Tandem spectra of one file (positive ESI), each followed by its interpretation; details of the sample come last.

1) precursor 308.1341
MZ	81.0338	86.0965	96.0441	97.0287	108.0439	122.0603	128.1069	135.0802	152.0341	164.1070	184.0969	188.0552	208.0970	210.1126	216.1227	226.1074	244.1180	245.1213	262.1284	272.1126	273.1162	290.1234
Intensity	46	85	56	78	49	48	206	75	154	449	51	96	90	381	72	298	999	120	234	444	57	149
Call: Peaks explained: 272.1126 C12H18NO6+, 262.1284 C11H20NO6+, 244.1180 C11H18NO5+, 226.1074 C11H16NO4+, 210.1126 C11H16NO3+, 164.1070 C10H14NO+. Composition C12H22NO8+; not identified further. RT 0.4 min.

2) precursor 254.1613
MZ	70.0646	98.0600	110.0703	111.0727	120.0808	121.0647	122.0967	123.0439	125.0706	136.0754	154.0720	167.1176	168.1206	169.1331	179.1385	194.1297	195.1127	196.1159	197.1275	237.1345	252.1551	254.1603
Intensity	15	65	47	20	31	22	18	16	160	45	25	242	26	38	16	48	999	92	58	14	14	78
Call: Fragments: 195.1127 C10H15N2O2+, 167.1176 C9H15N2O+. Composition C11H20N5O2+; not identified further. Class: Carboxylic acids and derivatives. RT 0.4 min.

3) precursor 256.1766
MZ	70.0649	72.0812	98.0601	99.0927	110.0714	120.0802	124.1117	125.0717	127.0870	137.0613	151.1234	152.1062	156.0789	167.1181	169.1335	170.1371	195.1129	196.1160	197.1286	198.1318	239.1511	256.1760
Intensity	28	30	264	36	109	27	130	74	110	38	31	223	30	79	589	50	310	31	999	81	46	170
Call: Ion C11H22N5O2+, likely [M+H]+ of C11H21N5O2; structure open. Class: Carboxylic acids and derivatives. RT 0.5 min.
Possible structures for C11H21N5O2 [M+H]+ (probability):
  CC(C)C1NC(=O)C(CCCNC(=N)N)NC1=O (in silico): 17%
  other: 83%

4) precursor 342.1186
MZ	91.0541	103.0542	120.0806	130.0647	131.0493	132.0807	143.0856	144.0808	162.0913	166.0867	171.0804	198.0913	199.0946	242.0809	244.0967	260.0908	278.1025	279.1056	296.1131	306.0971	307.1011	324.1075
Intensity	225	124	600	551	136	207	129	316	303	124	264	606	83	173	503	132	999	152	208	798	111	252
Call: Fragment formulas: 306.0971 C15H16NO6+, 278.1025 C14H16NO5+. Ion C15H20NO8+, likely [M+H]+ of C15H19NO8; structure open. RT 0.5 min.
Possible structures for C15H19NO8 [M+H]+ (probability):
  O=C(O)C(Cc1ccccc1)NCC(=O)C(O)C(O)C(O)C(=O)O: 13%
  O=C(O)C(Cc1ccccc1)NC(=O)C1OC(O)C(O)C(O)C1O (in silico): 11%
  other: 76%

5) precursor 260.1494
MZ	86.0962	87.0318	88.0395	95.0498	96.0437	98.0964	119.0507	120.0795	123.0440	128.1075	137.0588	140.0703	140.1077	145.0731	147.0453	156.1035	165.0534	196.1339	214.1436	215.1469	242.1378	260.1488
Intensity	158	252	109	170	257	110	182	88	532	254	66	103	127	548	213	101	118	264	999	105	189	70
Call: Composition C12H22NO5+; not identified further. RT 0.5 min.

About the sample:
Source given for the study: food metagenome
MS platform: maXis
Method: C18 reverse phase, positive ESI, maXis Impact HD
Extract: ethanol-water
Material: food
Data set: GFOP - Food - Plate1-26;28
Tags: Food, Global FoodOmics, GFOP, Beverage
Repository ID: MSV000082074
